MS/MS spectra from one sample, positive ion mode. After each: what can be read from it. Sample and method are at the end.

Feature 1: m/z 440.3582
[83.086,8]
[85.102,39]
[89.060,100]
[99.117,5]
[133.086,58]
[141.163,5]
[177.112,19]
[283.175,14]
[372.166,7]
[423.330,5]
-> Likely formula C22H46O7 ([M+NH4]+, ion C22H50NO7+). Class: Organooxygen compounds. Estimated probability 0.99. Eluted at 36.4 min.
Chance of each structure for C22H46O7 [M+NH4]+: CCCCCCCCCCOCCOCCOCCOCCOCCOCCO: 45%; CC(C)CCCCCCCOCCOCCOCCOCCOCCOCCO: 6%; other: 49%
Peaks: 83.086 C6H11+; 85.102 C6H13+; 89.060 C4H9O2+; 99.117 C7H15+; 133.086 C6H13O3+; 177.112 C8H17O4+

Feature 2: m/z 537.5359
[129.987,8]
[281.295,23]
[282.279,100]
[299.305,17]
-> Unknown. Eluted at 36.4 min.

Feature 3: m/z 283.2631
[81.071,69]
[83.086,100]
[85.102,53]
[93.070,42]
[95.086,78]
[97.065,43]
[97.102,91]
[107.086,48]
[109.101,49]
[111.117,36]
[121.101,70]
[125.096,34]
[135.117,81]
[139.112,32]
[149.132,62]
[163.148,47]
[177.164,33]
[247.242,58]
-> The ion is C18H35O2+. Estimated probability 1.00. Eluted at 36.4 min.
Peaks: 81.071 C6H9+; 83.086 C6H11+; 85.102 C6H13+; 93.070 C7H9+; 95.086 C7H11+; 97.065 C6H9O+; 97.102 C7H13+; 107.086 C8H11+; 109.101 C8H13+; 111.117 C8H15+; 121.101 C9H13+; 125.096 C8H13O+; 135.117 C10H15+; 139.112 C9H15O+; 149.132 C11H17+

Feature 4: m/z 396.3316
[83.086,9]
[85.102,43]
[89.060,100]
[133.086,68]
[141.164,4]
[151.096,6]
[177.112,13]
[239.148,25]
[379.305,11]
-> Likely formula C20H42O6 ([M+NH4]+, ion C20H46NO6+). Class: Organooxygen compounds. Estimated probability 0.97. Eluted at 36.4 min.
Chance of each structure for C20H42O6 [M+NH4]+: 2-[2-[2-[2-(2-decoxyethoxy)ethoxy]ethoxy]ethoxy]ethanol, CCCCCCCCCCOCCOCCOCCOCCOCCO: 52%; CCCCC(C)CCCCOCCOCCOCCOCCOCCO: 6%; CCCCCCC(C)CCOCCOCCOCCOCCOCCO: 5%; CC(C)CCCCCCCOCCOCCOCCOCCOCCO: 4%; CCCCCC(C)CCCOCCOCCOCCOCCOCCO: 4%; other: 29%
Peaks: 83.086 C6H11+; 85.102 C6H13+; 89.060 C4H9O2+; 133.086 C6H13O3+; 141.164 C10H21+; 151.096 C6H15O4+; 177.112 C8H17O4+

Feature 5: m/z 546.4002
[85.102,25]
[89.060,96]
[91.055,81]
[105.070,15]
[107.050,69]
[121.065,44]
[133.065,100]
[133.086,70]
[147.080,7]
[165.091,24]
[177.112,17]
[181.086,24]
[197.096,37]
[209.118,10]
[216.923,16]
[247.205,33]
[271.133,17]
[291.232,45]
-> Likely formula C29H52O8 ([M+NH4]+, ion C29H56NO8+). Class: Phenol ethers. Estimated probability 0.99. Eluted at 36.5 min.
Chance of each structure for C29H52O8 [M+NH4]+: CCCCCCCCCc1ccc(OCCOCCOCCOCCOCCOCCOCCO)cc1: 45%; CCCCCCCCCc1ccccc1OCCOCCOCCOCCOCCOCCOCCO: 21%; other: 34%
Peaks: 85.102 C6H13+; 91.055 C7H7+; 105.070 C8H9+; 107.050 C7H7O+; 121.065 C8H9O+; 133.065 C9H9O+; 147.080 C10H11O+; 165.091 C10H13O2+; 181.086 C10H13O3+; 197.096 C14H13O+; 209.118 C12H17O3+; 271.133 C17H19O3+

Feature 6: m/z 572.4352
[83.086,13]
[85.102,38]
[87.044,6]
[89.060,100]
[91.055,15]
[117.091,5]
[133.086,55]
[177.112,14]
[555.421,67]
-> Likely formula C28H58O10 ([M+NH4]+, ion C28H62NO10+). Class: Organooxygen compounds. Estimated probability 0.97. Eluted at 36.6 min.
Chance of each structure for C28H58O10 [M+NH4]+: CCCCCCCCCCOCCOCCOCCOCCOCCOCCOCCOCCOCCO: 30%; CC(C)CCCCCCCOCCOCCOCCOCCOCCOCCOCCOCCOCCO: 5%; other: 65%
Peaks: 83.086 C6H11+; 85.102 C6H13+; 87.044 C4H7O2+; 89.060 C4H9O2+; 91.055 C7H7+; 117.091 C6H13O2+; 133.086 C6H13O3+

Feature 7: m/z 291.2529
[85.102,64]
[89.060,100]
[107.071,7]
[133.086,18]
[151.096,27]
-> Likely formula C16H34O4 ([M+H]+, ion C16H35O4+). Class: Organooxygen compounds. Estimated probability 1.00. Eluted at 36.6 min.
Chance of each structure for C16H34O4 [M+H]+: 2-[2-(2-decoxyethoxy)ethoxy]ethanol, CCCCCCCCCCOCCOCCOCCO: 30%; 2-[2-[2-(8-methylnonoxy)ethoxy]ethoxy]ethanol, CC(C)CCCCCCCOCCOCCOCCO: 16%; 2-[2-[2-(7-methylnonoxy)ethoxy]ethoxy]ethanol, CCC(C)CCCCCCOCCOCCOCCO: 6%; 2-[2-[2-(3-methylnonoxy)ethoxy]ethoxy]ethanol, CCCCCCC(C)CCOCCOCCOCCO: 6%; other: 42%
Peaks: 85.102 C6H13+; 107.071 C4H11O3+; 151.096 C6H15O4+

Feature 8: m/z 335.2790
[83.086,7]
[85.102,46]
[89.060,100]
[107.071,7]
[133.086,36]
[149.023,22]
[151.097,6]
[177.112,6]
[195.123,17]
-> Likely formula C18H38O5 ([M+H]+, ion C18H39O5+). Class: Organooxygen compounds. Estimated probability 0.98. Eluted at 36.6 min.
Chance of each structure for C18H38O5 [M+H]+: 2-[2-[2-(2-decoxyethoxy)ethoxy]ethoxy]ethanol, CCCCCCCCCCOCCOCCOCCOCCO: 30%; 2-[2-[2-[2-(3-methylnonoxy)ethoxy]ethoxy]ethoxy]ethanol, CCCCCCC(C)CCOCCOCCOCCOCCO: 7%; 2-[2-[2-[2-(8-methylnonoxy)ethoxy]ethoxy]ethoxy]ethanol, CC(C)CCCCCCCOCCOCCOCCOCCO: 6%; 2-[2-[2-[2-(7-methylnonoxy)ethoxy]ethoxy]ethoxy]ethanol, CCC(C)CCCCCCOCCOCCOCCOCCO: 3%; other: 54%
Peaks: 83.086 C6H11+; 85.102 C6H13+; 107.071 C4H11O3+; 151.097 C6H15O4+; 195.123 C8H19O5+

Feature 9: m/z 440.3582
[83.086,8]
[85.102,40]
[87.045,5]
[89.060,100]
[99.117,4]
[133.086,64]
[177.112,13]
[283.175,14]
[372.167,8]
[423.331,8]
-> Likely formula C22H46O7 ([M+NH4]+, ion C22H50NO7+). Class: Organooxygen compounds. Estimated probability 0.99. Eluted at 36.7 min.
Chance of each structure for C22H46O7 [M+NH4]+: CCCCCCCCCCOCCOCCOCCOCCOCCOCCO: 45%; CC(C)CCCCCCCOCCOCCOCCOCCOCCOCCO: 6%; other: 49%
Peaks: 83.086 C6H11+; 85.102 C6H13+; 87.045 C4H7O2+; 89.060 C4H9O2+; 99.117 C7H15+; 133.086 C6H13O3+; 177.112 C8H17O4+; 283.175 C12H27O7+

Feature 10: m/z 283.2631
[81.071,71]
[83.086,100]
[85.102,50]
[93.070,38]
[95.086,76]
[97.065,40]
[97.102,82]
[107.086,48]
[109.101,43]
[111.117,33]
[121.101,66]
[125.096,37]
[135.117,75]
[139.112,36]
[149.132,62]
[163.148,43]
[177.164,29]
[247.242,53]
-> The ion is C18H35O2+. Estimated probability 1.00. Eluted at 36.7 min.
Peaks: 81.071 C6H9+; 83.086 C6H11+; 85.102 C6H13+; 93.070 C7H9+; 95.086 C7H11+; 97.065 C6H9O+; 97.102 C7H13+; 107.086 C8H11+; 109.101 C8H13+; 111.117 C8H15+; 121.101 C9H13+; 125.096 C8H13O+; 135.117 C10H15+; 139.112 C9H15O+; 149.132 C11H17+

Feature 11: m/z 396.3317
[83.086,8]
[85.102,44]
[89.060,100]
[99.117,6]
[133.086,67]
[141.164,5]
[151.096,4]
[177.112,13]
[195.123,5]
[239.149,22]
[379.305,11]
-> Likely formula C20H42O6 ([M+NH4]+, ion C20H46NO6+). Class: Organooxygen compounds. Estimated probability 0.97. Eluted at 36.7 min.
Chance of each structure for C20H42O6 [M+NH4]+: 2-[2-[2-[2-(2-decoxyethoxy)ethoxy]ethoxy]ethoxy]ethanol, CCCCCCCCCCOCCOCCOCCOCCOCCO: 52%; CCCCC(C)CCCCOCCOCCOCCOCCOCCO: 6%; CCCCCCC(C)CCOCCOCCOCCOCCOCCO: 5%; CC(C)CCCCCCCOCCOCCOCCOCCOCCO: 4%; CCCCCC(C)CCCOCCOCCOCCOCCOCCO: 4%; other: 29%
Peaks: 83.086 C6H11+; 85.102 C6H13+; 89.060 C4H9O2+; 99.117 C7H15+; 133.086 C6H13O3+; 141.164 C10H21+; 151.096 C6H15O4+; 177.112 C8H17O4+; 195.123 C8H19O5+

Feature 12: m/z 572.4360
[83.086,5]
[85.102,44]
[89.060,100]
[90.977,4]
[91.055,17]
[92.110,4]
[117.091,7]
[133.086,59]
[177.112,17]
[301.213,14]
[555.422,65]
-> Likely formula C28H58O10 ([M+NH4]+, ion C28H62NO10+). Class: Organooxygen compounds. Estimated probability 0.97. Eluted at 36.9 min.
Chance of each structure for C28H58O10 [M+NH4]+: CCCCCCCCCCOCCOCCOCCOCCOCCOCCOCCOCCOCCO: 29%; CC(C)CCCCCCCOCCOCCOCCOCCOCCOCCOCCOCCOCCO: 5%; other: 66%
Peaks: 83.086 C6H11+; 85.102 C6H13+; 89.060 C4H9O2+; 91.055 C7H7+; 117.091 C6H13O2+; 133.086 C6H13O3+; 177.112 C8H17O4+

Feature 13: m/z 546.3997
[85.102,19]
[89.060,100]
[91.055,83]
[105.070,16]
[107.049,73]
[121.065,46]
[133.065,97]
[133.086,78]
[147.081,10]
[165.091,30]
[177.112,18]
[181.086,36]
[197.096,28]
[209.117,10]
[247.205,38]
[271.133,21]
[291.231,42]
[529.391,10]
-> Likely formula C29H52O8 ([M+NH4]+, ion C29H56NO8+). Class: Phenol ethers. Estimated probability 0.99. Eluted at 36.9 min.
Chance of each structure for C29H52O8 [M+NH4]+: CCCCCCCCCc1ccc(OCCOCCOCCOCCOCCOCCOCCO)cc1: 45%; CCCCCCCCCc1ccccc1OCCOCCOCCOCCOCCOCCOCCO: 21%; other: 34%
Peaks: 85.102 C6H13+; 91.055 C7H7+; 105.070 C8H9+; 107.049 C7H7O+; 121.065 C8H9O+; 133.065 C9H9O+; 147.081 C10H11O+; 165.091 C10H13O2+; 181.086 C10H13O3+; 197.096 C14H13O+; 209.117 C12H17O3+

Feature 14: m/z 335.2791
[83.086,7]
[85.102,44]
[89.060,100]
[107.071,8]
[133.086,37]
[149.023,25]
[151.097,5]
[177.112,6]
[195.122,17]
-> Likely formula C18H38O5 ([M+H]+, ion C18H39O5+). Class: Organooxygen compounds. Estimated probability 0.97. Eluted at 36.9 min.
Chance of each structure for C18H38O5 [M+H]+: 2-[2-[2-(2-decoxyethoxy)ethoxy]ethoxy]ethanol, CCCCCCCCCCOCCOCCOCCOCCO: 30%; 2-[2-[2-[2-(3-methylnonoxy)ethoxy]ethoxy]ethoxy]ethanol, CCCCCCC(C)CCOCCOCCOCCOCCO: 7%; 2-[2-[2-[2-(8-methylnonoxy)ethoxy]ethoxy]ethoxy]ethanol, CC(C)CCCCCCCOCCOCCOCCOCCO: 6%; 2-[2-[2-[2-(7-methylnonoxy)ethoxy]ethoxy]ethoxy]ethanol, CCC(C)CCCCCCOCCOCCOCCOCCO: 3%; other: 54%
Peaks: 83.086 C6H11+; 85.102 C6H13+; 107.071 C4H11O3+; 151.097 C6H15O4+; 195.122 C8H19O5+

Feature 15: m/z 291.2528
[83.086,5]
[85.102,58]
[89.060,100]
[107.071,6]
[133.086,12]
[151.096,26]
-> Likely formula C16H34O4 ([M+H]+, ion C16H35O4+). Class: Organooxygen compounds. Estimated probability 1.00. Eluted at 36.9 min.
Chance of each structure for C16H34O4 [M+H]+: 2-[2-(2-decoxyethoxy)ethoxy]ethanol, CCCCCCCCCCOCCOCCOCCO: 30%; 2-[2-[2-(8-methylnonoxy)ethoxy]ethoxy]ethanol, CC(C)CCCCCCCOCCOCCOCCO: 16%; 2-[2-[2-(7-methylnonoxy)ethoxy]ethoxy]ethanol, CCC(C)CCCCCCOCCOCCOCCO: 6%; 2-[2-[2-(3-methylnonoxy)ethoxy]ethoxy]ethanol, CCCCCCC(C)CCOCCOCCOCCO: 6%; other: 42%
Peaks: 83.086 C6H11+; 85.102 C6H13+; 107.071 C4H11O3+; 151.096 C6H15O4+

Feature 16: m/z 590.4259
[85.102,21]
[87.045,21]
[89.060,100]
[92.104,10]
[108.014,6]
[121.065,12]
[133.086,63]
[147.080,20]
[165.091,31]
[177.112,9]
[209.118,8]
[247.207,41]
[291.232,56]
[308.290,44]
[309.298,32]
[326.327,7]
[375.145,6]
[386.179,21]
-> Likely formula C31H56O9 ([M+NH4]+, ion C31H60NO9+). Class: Phenol ethers. Estimated probability 0.96. Eluted at 36.9 min.
Chance of each structure for C31H56O9 [M+NH4]+: CCCCCCCCCc1ccc(OCCOCCOCCOCCOCCOCCOCCOCCO)cc1: 51%; other: 49%
Peaks: 85.102 C6H13+; 87.045 C4H7O2+; 121.065 C8H9O+; 165.091 C10H13O2+; 209.118 C12H17O3+; 247.207 C17H27O+

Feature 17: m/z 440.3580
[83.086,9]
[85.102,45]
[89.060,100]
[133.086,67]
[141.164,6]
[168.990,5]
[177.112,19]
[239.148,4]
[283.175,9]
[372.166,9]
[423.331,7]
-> Likely formula C22H46O7 ([M+NH4]+, ion C22H50NO7+). Class: Organooxygen compounds. Estimated probability 0.98. Eluted at 37.0 min.
Chance of each structure for C22H46O7 [M+NH4]+: CCCCCCCCCCOCCOCCOCCOCCOCCOCCO: 45%; CC(C)CCCCCCCOCCOCCOCCOCCOCCOCCO: 6%; other: 49%
Peaks: 83.086 C6H11+; 85.102 C6H13+; 89.060 C4H9O2+; 133.086 C6H13O3+; 141.164 C10H21+; 177.112 C8H17O4+

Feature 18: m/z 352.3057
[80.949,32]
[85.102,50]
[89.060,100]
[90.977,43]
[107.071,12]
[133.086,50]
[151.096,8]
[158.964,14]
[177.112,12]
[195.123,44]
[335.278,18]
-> Likely formula C18H38O5 ([M+NH4]+, ion C18H42NO5+). Class: Organooxygen compounds. Estimated probability 0.96. Eluted at 37.0 min.
Chance of each structure for C18H38O5 [M+NH4]+: 2-[2-[2-(2-decoxyethoxy)ethoxy]ethoxy]ethanol, CCCCCCCCCCOCCOCCOCCOCCO: 20%; 2-[2-[2-[2-(8-methylnonoxy)ethoxy]ethoxy]ethoxy]ethanol, CC(C)CCCCCCCOCCOCCOCCOCCO: 5%; other: 75%
Peaks: 85.102 C6H13+; 107.071 C4H11O3+; 151.096 C6H15O4+; 195.123 C8H19O5+

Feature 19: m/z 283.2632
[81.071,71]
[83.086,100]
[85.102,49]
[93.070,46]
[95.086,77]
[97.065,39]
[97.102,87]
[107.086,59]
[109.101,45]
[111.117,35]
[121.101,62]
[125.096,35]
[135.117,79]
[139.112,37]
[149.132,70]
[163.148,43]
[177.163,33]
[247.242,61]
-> The ion is C18H35O2+. Estimated probability 1.00. Eluted at 37.0 min.
Peaks: 81.071 C6H9+; 83.086 C6H11+; 85.102 C6H13+; 93.070 C7H9+; 95.086 C7H11+; 97.065 C6H9O+; 97.102 C7H13+; 107.086 C8H11+; 109.101 C8H13+; 111.117 C8H15+; 121.101 C9H13+; 125.096 C8H13O+; 135.117 C10H15+; 139.112 C9H15O+; 149.132 C11H17+

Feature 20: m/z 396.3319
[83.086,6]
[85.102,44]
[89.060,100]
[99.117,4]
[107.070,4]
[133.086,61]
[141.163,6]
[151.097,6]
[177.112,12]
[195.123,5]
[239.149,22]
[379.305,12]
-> Likely formula C20H42O6 ([M+NH4]+, ion C20H46NO6+). Class: Organooxygen compounds. Estimated probability 0.97. Eluted at 37.0 min.
Chance of each structure for C20H42O6 [M+NH4]+: 2-[2-[2-[2-(2-decoxyethoxy)ethoxy]ethoxy]ethoxy]ethanol, CCCCCCCCCCOCCOCCOCCOCCOCCO: 52%; CCCCC(C)CCCCOCCOCCOCCOCCOCCO: 6%; CCCCCCC(C)CCOCCOCCOCCOCCOCCO: 5%; CC(C)CCCCCCCOCCOCCOCCOCCOCCO: 4%; CCCCCC(C)CCCOCCOCCOCCOCCOCCO: 4%; other: 29%
Peaks: 83.086 C6H11+; 85.102 C6H13+; 89.060 C4H9O2+; 99.117 C7H15+; 107.070 C4H11O3+; 133.086 C6H13O3+; 141.163 C10H21+; 151.097 C6H15O4+; 177.112 C8H17O4+; 195.123 C8H19O5+

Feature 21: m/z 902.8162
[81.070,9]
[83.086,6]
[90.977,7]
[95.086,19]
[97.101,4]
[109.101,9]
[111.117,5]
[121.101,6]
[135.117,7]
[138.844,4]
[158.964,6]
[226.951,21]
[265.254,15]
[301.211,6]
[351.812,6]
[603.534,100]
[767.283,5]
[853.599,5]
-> Level 3: TG 54:3 | C57H104O6 | [M+NH4]+. Eluted at 37.1 min.
Peaks: 81.070 C6H9+; 83.086 C6H11+; 95.086 C7H11+; 97.101 C7H13+; 109.101 C8H13+; 111.117 C8H15+; 121.101 C9H13+; 135.117 C10H15+; 265.254 C18H33O+

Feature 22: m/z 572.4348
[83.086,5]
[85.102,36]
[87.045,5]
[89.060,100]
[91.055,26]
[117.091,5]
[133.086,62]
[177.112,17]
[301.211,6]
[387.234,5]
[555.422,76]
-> Likely formula C28H58O10 ([M+NH4]+, ion C28H62NO10+). Class: Organooxygen compounds. Estimated probability 0.97. Eluted at 37.2 min.
Chance of each structure for C28H58O10 [M+NH4]+: CCCCCCCCCCOCCOCCOCCOCCOCCOCCOCCOCCOCCO: 30%; CC(C)CCCCCCCOCCOCCOCCOCCOCCOCCOCCOCCOCCO: 5%; other: 65%
Peaks: 83.086 C6H11+; 85.102 C6H13+; 87.045 C4H7O2+; 89.060 C4H9O2+; 91.055 C7H7+; 117.091 C6H13O2+; 133.086 C6H13O3+; 177.112 C8H17O4+

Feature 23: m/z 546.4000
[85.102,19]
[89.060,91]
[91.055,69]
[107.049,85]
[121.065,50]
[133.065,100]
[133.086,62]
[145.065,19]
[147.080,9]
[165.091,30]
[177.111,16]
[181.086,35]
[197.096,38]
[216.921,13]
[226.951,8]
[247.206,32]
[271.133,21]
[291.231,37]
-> Likely formula C29H52O8 ([M+NH4]+, ion C29H56NO8+). Class: Phenol ethers. Estimated probability 0.99. Eluted at 37.2 min.
Chance of each structure for C29H52O8 [M+NH4]+: CCCCCCCCCc1ccc(OCCOCCOCCOCCOCCOCCOCCO)cc1: 45%; CCCCCCCCCc1ccccc1OCCOCCOCCOCCOCCOCCOCCO: 21%; other: 34%
Peaks: 85.102 C6H13+; 91.055 C7H7+; 107.049 C7H7O+; 121.065 C8H9O+; 133.065 C9H9O+; 145.065 C10H9O+; 147.080 C10H11O+; 165.091 C10H13O2+; 247.206 C17H27O+

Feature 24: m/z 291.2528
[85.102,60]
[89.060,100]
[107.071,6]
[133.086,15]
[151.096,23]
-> Likely formula C16H34O4 ([M+H]+, ion C16H35O4+). Class: Organooxygen compounds. Estimated probability 1.00. Eluted at 37.2 min.
Chance of each structure for C16H34O4 [M+H]+: 2-[2-(2-decoxyethoxy)ethoxy]ethanol, CCCCCCCCCCOCCOCCOCCO: 30%; 2-[2-[2-(8-methylnonoxy)ethoxy]ethoxy]ethanol, CC(C)CCCCCCCOCCOCCOCCO: 16%; 2-[2-[2-(7-methylnonoxy)ethoxy]ethoxy]ethanol, CCC(C)CCCCCCOCCOCCOCCO: 6%; 2-[2-[2-(3-methylnonoxy)ethoxy]ethoxy]ethanol, CCCCCCC(C)CCOCCOCCOCCO: 6%; other: 42%
Peaks: 85.102 C6H13+; 107.071 C4H11O3+; 151.096 C6H15O4+

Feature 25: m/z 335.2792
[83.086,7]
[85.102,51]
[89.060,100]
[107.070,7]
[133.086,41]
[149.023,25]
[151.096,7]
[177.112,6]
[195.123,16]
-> Likely formula C18H38O5 ([M+H]+, ion C18H39O5+). Class: Organooxygen compounds. Estimated probability 0.97. Eluted at 37.2 min.
Chance of each structure for C18H38O5 [M+H]+: 2-[2-[2-(2-decoxyethoxy)ethoxy]ethoxy]ethanol, CCCCCCCCCCOCCOCCOCCOCCO: 30%; 2-[2-[2-[2-(3-methylnonoxy)ethoxy]ethoxy]ethoxy]ethanol, CCCCCCC(C)CCOCCOCCOCCOCCO: 7%; 2-[2-[2-[2-(8-methylnonoxy)ethoxy]ethoxy]ethoxy]ethanol, CC(C)CCCCCCCOCCOCCOCCOCCO: 6%; 2-[2-[2-[2-(7-methylnonoxy)ethoxy]ethoxy]ethoxy]ethanol, CCC(C)CCCCCCOCCOCCOCCOCCO: 3%; other: 54%
Peaks: 83.086 C6H11+; 85.102 C6H13+; 107.070 C4H11O3+; 151.096 C6H15O4+; 195.123 C8H19O5+

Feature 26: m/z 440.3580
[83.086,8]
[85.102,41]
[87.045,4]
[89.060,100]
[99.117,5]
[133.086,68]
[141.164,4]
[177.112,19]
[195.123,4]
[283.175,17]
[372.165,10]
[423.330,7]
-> Likely formula C22H46O7 ([M+NH4]+, ion C22H50NO7+). Class: Organooxygen compounds. Estimated probability 0.98. Eluted at 37.3 min.
Chance of each structure for C22H46O7 [M+NH4]+: CCCCCCCCCCOCCOCCOCCOCCOCCOCCO: 45%; CC(C)CCCCCCCOCCOCCOCCOCCOCCOCCO: 6%; other: 49%
Peaks: 83.086 C6H11+; 85.102 C6H13+; 87.045 C4H7O2+; 89.060 C4H9O2+; 99.117 C7H15+; 133.086 C6H13O3+; 141.164 C10H21+; 177.112 C8H17O4+; 195.123 C8H19O5+

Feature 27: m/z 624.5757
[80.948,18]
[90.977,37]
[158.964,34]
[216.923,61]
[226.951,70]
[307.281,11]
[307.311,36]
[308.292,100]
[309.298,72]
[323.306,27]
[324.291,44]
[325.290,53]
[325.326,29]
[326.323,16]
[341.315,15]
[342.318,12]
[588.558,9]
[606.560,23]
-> No confident match or formula. Eluted at 37.3 min.

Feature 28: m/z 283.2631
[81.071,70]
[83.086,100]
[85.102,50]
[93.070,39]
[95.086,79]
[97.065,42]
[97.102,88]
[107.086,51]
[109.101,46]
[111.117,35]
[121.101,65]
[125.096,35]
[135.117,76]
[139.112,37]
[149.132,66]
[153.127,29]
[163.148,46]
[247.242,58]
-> The ion is C18H35O2+. Estimated probability 1.00. Eluted at 37.3 min.
Peaks: 81.071 C6H9+; 83.086 C6H11+; 85.102 C6H13+; 93.070 C7H9+; 95.086 C7H11+; 97.065 C6H9O+; 97.102 C7H13+; 107.086 C8H11+; 109.101 C8H13+; 111.117 C8H15+; 121.101 C9H13+; 125.096 C8H13O+; 135.117 C10H15+; 139.112 C9H15O+; 149.132 C11H17+; 153.127 C10H17O+

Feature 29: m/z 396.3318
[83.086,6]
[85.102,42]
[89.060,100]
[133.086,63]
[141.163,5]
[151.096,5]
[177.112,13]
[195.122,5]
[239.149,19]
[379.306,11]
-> Likely formula C20H42O6 ([M+NH4]+, ion C20H46NO6+). Class: Organooxygen compounds. Estimated probability 0.97. Eluted at 37.3 min.
Chance of each structure for C20H42O6 [M+NH4]+: 2-[2-[2-[2-(2-decoxyethoxy)ethoxy]ethoxy]ethoxy]ethanol, CCCCCCCCCCOCCOCCOCCOCCOCCO: 52%; CCCCC(C)CCCCOCCOCCOCCOCCOCCO: 6%; CCCCCCC(C)CCOCCOCCOCCOCCOCCO: 5%; CC(C)CCCCCCCOCCOCCOCCOCCOCCO: 4%; CCCCCC(C)CCCOCCOCCOCCOCCOCCO: 4%; other: 29%
Peaks: 83.086 C6H11+; 85.102 C6H13+; 89.060 C4H9O2+; 133.086 C6H13O3+; 141.163 C10H21+; 151.096 C6H15O4+; 177.112 C8H17O4+; 239.149 C10H23O6+; 379.306 C20H43O6+ (loss of NH3)

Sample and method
Species: Homo sapiens
Mass spectrometer: Exactive (Thermo Scientific)
Study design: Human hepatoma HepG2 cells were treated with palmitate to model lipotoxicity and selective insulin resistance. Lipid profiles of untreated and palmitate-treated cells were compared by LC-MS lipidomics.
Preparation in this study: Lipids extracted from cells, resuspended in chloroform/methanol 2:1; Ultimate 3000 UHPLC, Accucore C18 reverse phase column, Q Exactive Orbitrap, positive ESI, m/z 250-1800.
Strain: HepG2
Material: hepatoma cells
Extract: chloroform/methanol
Treatment: palmitate
Data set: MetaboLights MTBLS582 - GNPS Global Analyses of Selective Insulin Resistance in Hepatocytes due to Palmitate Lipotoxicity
